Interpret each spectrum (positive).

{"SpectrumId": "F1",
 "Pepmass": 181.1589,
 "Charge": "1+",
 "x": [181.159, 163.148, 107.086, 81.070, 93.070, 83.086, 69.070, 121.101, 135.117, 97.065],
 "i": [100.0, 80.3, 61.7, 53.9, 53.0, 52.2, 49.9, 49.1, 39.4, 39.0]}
Ion formula C12H21O+; adduct and structure open. (p = 1.00). Retention time: 6 s.
Fragment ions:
69.070 C5H9+ (loss of C7H12O)
81.070 C6H9+ (loss of C6H12O)
83.086 C6H11+ (loss of C6H10O)
93.070 C7H9+ (loss of C5H12O)
97.065 C6H9O+ (loss of C6H12)
107.086 C8H11+ (loss of C4H10O)
135.117 C10H15+ (loss of C2H6O)
163.148 C12H19+ (loss of H2O)
181.159 C12H21O+ precursor

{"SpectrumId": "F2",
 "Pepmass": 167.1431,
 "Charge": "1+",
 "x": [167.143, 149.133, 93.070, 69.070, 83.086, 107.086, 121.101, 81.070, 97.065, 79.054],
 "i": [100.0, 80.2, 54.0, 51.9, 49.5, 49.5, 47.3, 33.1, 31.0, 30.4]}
Ion formula C11H19O+; adduct and structure open. (p = 1.00). Retention time: 6 s.
Fragment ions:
69.070 C5H9+ (loss of C6H10O)
79.054 C6H7+ (loss of C5H12O)
81.070 C6H9+ (loss of C5H10O)
83.086 C6H11+ (loss of C5H8O)
93.070 C7H9+ (loss of C4H10O)
97.065 C6H9O+ (loss of C5H10)
107.086 C8H11+ (loss of C3H8O)
149.133 C11H17+ (loss of H2O)
167.143 C11H19O+ precursor

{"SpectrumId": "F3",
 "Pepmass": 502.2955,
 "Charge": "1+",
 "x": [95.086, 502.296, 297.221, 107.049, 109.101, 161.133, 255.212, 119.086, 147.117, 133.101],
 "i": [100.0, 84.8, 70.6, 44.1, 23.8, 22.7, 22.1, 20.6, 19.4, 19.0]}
Ion formula C32H40NO4+; adduct and structure open. (p = 0.99). Retention time: 12 s.
Fragment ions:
95.086 C7H11+
107.049 C7H7O+
109.101 C8H13+
119.086 C9H11+
133.101 C10H13+
147.117 C11H15+
161.133 C12H17+
255.212 C19H27+
297.221 C21H29O+
502.296 C32H40NO4+ precursor

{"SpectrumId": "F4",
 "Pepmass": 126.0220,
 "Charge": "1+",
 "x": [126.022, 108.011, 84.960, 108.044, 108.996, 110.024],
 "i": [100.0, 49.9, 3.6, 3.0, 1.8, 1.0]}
Best structure, with high confidence: Taurine, NCCS(=O)(=O)O (C2H7NO3S, [M+H]+). (p = 0.97). Retention time: 17 s.
Chance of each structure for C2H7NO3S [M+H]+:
97% Taurine, NCCS(=O)(=O)O
3% none of these
Fragment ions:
108.011 C2H6NO2S+ (loss of H2O)
126.022 C2H8NO3S+ precursor

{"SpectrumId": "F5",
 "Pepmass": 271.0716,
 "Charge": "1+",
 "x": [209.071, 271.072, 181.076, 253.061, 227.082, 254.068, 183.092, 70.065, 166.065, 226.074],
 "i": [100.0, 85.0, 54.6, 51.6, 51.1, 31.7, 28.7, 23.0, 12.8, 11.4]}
Ion C14H11N2O4+, likely [M+H]+ of C14H10N2O4; structure open. (p = 0.88). Retention time: 103 s.
Chance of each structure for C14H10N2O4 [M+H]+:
18% 5,10-dihydrophenazine-2,7-dicarboxylic acid, O=C(O)c1ccc2c(c1)Nc1ccc(C(=O)O)cc1N2
12% 5,5a-dihydrophenazine-1,6-dicarboxylic acid, O=C(O)C1=CC=CC2=Nc3c(cccc3C(=O)O)NC12
6% 10H-phenazine-1,5-dicarboxylic acid, O=C(O)c1cccc2c1Nc1ccccc1N2C(=O)O
3% 1,10-phenanthroline-1,10-dicarboxylic acid, O=C(O)N1C=CC=c2ccc3c(c21)N(C(=O)O)C=CC=3
61% none of these
Fragment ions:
166.065 C12H8N+ (loss of C2H3NO4)
181.076 C12H9N2+ (loss of C2H2O4)
183.092 C12H11N2+ (loss of C2O4)
209.071 C13H9N2O+ (loss of CH2O3)
226.074 C13H10N2O2+•
227.082 C13H11N2O2+ (loss of CO2)
253.061 C14H9N2O3+ (loss of H2O)
254.068 C14H10N2O3+•
271.072 C14H11N2O4+ precursor

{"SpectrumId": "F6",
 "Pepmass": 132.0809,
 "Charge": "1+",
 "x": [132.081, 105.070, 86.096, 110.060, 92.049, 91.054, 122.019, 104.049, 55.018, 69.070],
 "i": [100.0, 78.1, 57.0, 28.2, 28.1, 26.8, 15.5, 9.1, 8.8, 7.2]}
Ion formula C9H10N+; adduct and structure open. (p = 0.97). Retention time: 103 s.
Fragment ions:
91.054 C7H7+ (loss of C2H3N)
92.049 C6H6N+ (loss of C3H4)
104.049 C7H6N+ (loss of C2H4)
105.070 C8H9+ (loss of HCN)
132.081 C9H10N+ precursor

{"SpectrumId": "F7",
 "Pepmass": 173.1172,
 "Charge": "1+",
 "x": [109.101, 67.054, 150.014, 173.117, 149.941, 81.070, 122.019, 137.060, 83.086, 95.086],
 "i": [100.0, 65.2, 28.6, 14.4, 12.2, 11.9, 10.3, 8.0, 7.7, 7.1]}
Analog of FA 9:2; mass difference +18.0106, +H2O. (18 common, 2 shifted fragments) Ion formula C9H17O3+. The link is tentative. Retention time: 119 s.
Fragment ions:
67.054 C5H7+ (loss of C4H10O3)
81.070 C6H9+ (loss of C3H8O3)
83.086 C6H11+ (loss of C3H6O3)
95.086 C7H11+ (loss of C2H6O3)
109.101 C8H13+ (loss of CH2O2 + H2O)
173.117 C9H17O3+ precursor

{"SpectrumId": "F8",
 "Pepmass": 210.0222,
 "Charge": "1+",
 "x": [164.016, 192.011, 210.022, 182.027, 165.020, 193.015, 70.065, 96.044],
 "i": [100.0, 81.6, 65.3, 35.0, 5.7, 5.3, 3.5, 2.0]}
Ion C9H8NO3S+, likely [M+H]+ of C9H7NO3S; structure open. (p = 0.88). Retention time: 145 s.
Fragment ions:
164.016 C8H6NOS+ (loss of CH2O2)
182.027 C8H8NO2S+ (loss of CO)
192.011 C9H6NO2S+ (loss of H2O)
210.022 C9H8NO3S+ precursor

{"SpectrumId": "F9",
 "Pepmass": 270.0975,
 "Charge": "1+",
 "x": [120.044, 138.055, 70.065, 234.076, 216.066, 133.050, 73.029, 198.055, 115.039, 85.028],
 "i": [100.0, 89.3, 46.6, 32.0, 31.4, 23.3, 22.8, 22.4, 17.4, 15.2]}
Ion C12H16NO6+, likely [M+H]+ of C12H15NO6; structure open. (p = 0.98). Retention time: 162 s.
Chance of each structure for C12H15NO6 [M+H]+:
8% O=C(O)c1ccccc1NC1OC(CO)C(O)C1O
6% 2-[(3,4,5-trihydroxyoxan-2-yl)amino]benzoic acid, O=C(O)c1ccccc1NC1OCC(O)C(O)C1O
86% none of these
Fragment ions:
70.065 C4H8N+
73.029 C3H5O2+ (loss of C9H11NO4)
85.028 C4H5O2+ (loss of C8H11NO4)
115.039 C5H7O3+ (loss of C7H9NO3)
120.044 C7H6NO+ (loss of C5H10O5)
133.050 C5H9O4+ (loss of C7H7NO2)
138.055 C7H8NO2+ (loss of C5H8O4)
198.055 C12H8NO2+ (loss of H8O4)
216.066 C12H10NO3+ (loss of 3 H2O)
234.076 C12H12NO4+ (loss of 2 H2O)

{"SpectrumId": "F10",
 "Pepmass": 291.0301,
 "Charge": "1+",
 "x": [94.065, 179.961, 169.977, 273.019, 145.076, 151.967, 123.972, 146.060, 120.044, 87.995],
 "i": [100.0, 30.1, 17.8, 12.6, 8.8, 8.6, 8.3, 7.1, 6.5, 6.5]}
Ion C11H13Cl2N2O3+, likely [M+H]+ of C11H12Cl2N2O3; structure open. (p = 0.96). Retention time: 170 s.
Chance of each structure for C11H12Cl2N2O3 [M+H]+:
13% Nc1ccc(C(=O)C(CO)NC(=O)C(Cl)Cl)cc1
11% O=C(NC(CO)C(=O)Nc1ccccc1)C(Cl)Cl (in silico)
76% none of these
Fragment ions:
87.995 C3H3ClN+
94.065 C6H8N+ (loss of C5H5Cl2NO3)
120.044 C7H6NO+ (loss of C4H7Cl2NO2)
123.972 C3H4Cl2N+ (loss of C8H9NO3)
145.076 C9H9N2+ (loss of C2H4Cl2O3)
146.060 C9H8NO+ (loss of C2H5Cl2NO2)
151.967 C4H4Cl2NO+ (loss of C7H9NO2)
169.977 C4H6Cl2NO2+ (loss of C7H7NO)
179.961 C5H4Cl2NO2+ (loss of C6H9NO)
273.019 C11H11Cl2N2O2+ (loss of H2O)

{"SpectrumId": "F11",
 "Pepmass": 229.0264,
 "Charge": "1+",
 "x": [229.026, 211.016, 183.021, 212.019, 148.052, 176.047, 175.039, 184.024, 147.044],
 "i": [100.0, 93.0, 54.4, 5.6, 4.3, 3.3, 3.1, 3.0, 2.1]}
Ion C10H10ClO4+, likely [M+H]+ of C10H9ClO4; structure open. (p = 0.97). Retention time: 188 s.
Fragment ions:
183.021 C9H8ClO2+ (loss of CH2O2)
211.016 C10H8ClO3+ (loss of H2O)
229.026 C10H10ClO4+ precursor

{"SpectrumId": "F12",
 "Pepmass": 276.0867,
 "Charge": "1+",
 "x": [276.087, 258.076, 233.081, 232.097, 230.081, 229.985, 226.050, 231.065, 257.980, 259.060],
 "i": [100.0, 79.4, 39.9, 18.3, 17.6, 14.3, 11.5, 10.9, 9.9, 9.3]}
Ion formula C14H14NO5+; adduct and structure open. (p = 0.99). Retention time: 192 s.
Fragment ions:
226.050 C13H8NO3+ (loss of CH6O2)
230.081 C13H12NO3+ (loss of CH2O2)
231.065 C13H11O4+ (loss of CH3NO)
232.097 C13H14NO3+ (loss of CO2)
233.081 C13H13O4+ (loss of HNCO)
258.076 C14H12NO4+ (loss of H2O)
259.060 C14H11O5+ (loss of NH3)
276.087 C14H14NO5+ precursor

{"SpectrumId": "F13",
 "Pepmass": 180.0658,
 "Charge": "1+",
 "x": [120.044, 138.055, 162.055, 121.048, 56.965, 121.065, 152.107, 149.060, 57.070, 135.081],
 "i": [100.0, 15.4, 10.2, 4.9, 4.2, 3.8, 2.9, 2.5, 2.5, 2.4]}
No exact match. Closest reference: pantothenic acid, CC(C)(CO)C(O)C(=O)NCCC(=O)O ([M+H-2H2O]+ 184.0968), shifted by -4.0313 (-H4). 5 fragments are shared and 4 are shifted. That gives C9H10NO3+. Treat the relationship as a lead only. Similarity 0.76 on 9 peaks. Retention time: 194 s.
Fragment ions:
120.044 C7H6NO+ (loss of C2H4O2)
138.055 C7H8NO2+ (loss of C2H2O)
162.055 C9H8NO2+ (loss of H2O)

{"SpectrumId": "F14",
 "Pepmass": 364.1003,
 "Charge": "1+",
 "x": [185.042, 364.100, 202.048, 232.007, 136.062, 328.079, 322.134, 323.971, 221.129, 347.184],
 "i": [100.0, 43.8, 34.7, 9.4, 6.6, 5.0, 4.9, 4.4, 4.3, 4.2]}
Ion C15H19NNaO8+, likely [M+Na]+ of C15H19NO8; structure open. (p = 0.96). Retention time: 198 s.
Chance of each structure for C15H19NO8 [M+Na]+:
11% CC(=O)Nc1ccccc1C(=O)OC1OC(CO)C(O)C(O)C1O (in silico)
89% none of these
Fragment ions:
185.042 C6H10NaO5+ (loss of C9H9NO3)
202.048 C9H9NNaO3+ (loss of C6H10O5)
232.007 C5H7NNaO8+ (loss of C10H12)
364.100 C15H19NNaO8+ precursor

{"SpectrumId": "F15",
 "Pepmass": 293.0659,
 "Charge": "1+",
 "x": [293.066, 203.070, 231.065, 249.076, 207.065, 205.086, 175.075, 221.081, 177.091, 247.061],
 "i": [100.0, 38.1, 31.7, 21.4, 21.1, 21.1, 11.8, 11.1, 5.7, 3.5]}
Best ion formula, uncertain: C14H13O7+. (p = 0.65). Retention time: 219 s.
Fragment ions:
175.075 C11H11O2+ (loss of C3H2O5)
177.091 C11H13O2+ (loss of C3O5)
203.070 C12H11O3+ (loss of C2H2O4)
205.086 C12H13O3+ (loss of C2O4)
207.065 C11H11O4+ (loss of C3H2O3)
221.081 C12H13O4+ (loss of C2O3)
231.065 C13H11O4+ (loss of CH2O3)
247.061 C13H11O5+ (loss of CH2O2)
249.076 C13H13O5+ (loss of CO2)
293.066 C14H13O7+ precursor

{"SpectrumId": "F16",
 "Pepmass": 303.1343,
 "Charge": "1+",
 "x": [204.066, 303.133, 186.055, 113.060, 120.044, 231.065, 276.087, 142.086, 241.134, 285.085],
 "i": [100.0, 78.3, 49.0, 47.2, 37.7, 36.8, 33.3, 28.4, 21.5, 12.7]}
Ion C16H19N2O4+, likely [M+H]+ of C16H18N2O4; structure open. (p = 0.79). Retention time: 233 s.
Fragment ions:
113.060 C6H9O2+ (loss of C10H10N2O2)
120.044 C7H6NO+ (loss of C9H13NO3)
142.086 C7H12NO2+ (loss of C9H7NO2)
186.055 C11H8NO2+ (loss of C5H11NO2)
204.066 C11H10NO3+ (loss of C5H9NO)
231.065 C13H11O4+ (loss of C3H8N2)
241.134 C15H17N2O+ (loss of CH2O3)
303.133 C16H19N2O4+ precursor

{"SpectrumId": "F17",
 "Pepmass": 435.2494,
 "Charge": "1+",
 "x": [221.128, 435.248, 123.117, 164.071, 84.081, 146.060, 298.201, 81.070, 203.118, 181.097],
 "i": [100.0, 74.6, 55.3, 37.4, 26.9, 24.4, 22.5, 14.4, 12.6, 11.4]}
Ion C23H35N2O6+, likely [M+H]+ of C23H34N2O6; structure open. (p = 0.98). Retention time: 239 s.
Fragment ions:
81.070 C6H9+
84.081 C5H10N+
123.117 C9H15+
146.060 C9H8NO+
164.071 C9H10NO2+
181.097 C9H13N2O2+
203.118 C12H15N2O+
221.128 C12H17N2O2+
298.201 C16H28NO4+ (loss of C7H7NO2)
435.248 C23H35N2O6+ precursor

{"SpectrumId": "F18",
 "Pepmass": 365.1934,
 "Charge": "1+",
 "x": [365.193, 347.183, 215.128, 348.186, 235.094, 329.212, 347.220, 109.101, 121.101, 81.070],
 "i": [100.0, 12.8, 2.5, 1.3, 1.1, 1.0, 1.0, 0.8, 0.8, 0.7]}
Ion C18H30NaO6+, likely [M+Na]+ of C18H30O6; structure open. (p = 0.97). Retention time: 240 s.
Chance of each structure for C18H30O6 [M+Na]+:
16% 2,3-Dinor-TXB2 (LMFA03030003), CCCCCC(O)C=CC1OC(O)CC(O)C1CC=CCC(=O)O
7% 2,3-Dinor-6-keto-prostaglandin F1 a, CCCCCC(O)C=CC1C(O)CC(O)C1CC(=O)CCC(=O)O
4% CCC=CCC1OC(C(O)C=CC(O)CCCCC(=O)O)CC1O
3% CCC(O)C=CC1OC(C(O)CC=CCCCCC(=O)O)CC1O (in silico)
70% none of these
Fragment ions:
81.070 C6H9+
109.101 C8H13+
215.128 C11H19O4+ (loss of C7H11NaO2)
235.094 C11H16NaO4+ (loss of C7H14O2)
347.183 C18H28NaO5+ (loss of H2O)
365.193 C18H30NaO6+ precursor

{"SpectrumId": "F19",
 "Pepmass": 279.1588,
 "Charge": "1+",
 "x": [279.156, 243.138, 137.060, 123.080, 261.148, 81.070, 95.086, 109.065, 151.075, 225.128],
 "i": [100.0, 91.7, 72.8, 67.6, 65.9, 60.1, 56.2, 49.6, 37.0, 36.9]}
Not annotated. Retention time: 248 s.

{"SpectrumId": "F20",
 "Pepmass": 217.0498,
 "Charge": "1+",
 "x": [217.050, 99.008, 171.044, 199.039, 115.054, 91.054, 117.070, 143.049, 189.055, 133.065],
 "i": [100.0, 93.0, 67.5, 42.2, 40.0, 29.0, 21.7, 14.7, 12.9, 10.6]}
Ion C12H9O4+, likely [M+H]+ of C12H8O4; structure open. (p = 0.72). Retention time: 249 s.
Fragment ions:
99.008 C4H3O3+ (loss of C8H6O)
115.054 C9H7+ (loss of C3H2O4)
117.070 C9H9+ (loss of C3O4)
133.065 C9H9O+ (loss of C3O3)
143.049 C10H7O+ (loss of C2H2O3)
171.044 C11H7O2+ (loss of CH2O2)
189.055 C11H9O3+ (loss of CO)
199.039 C12H7O3+ (loss of H2O)
217.050 C12H9O4+ precursor

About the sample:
Organism: Alternaria
MS platform: Q Exactive
Preparation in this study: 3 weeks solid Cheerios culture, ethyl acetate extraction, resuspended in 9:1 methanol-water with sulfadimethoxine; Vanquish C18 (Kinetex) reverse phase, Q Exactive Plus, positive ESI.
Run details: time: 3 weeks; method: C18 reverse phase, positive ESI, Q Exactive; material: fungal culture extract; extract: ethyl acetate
Project: Chemical and Genetic Fungal Diversity
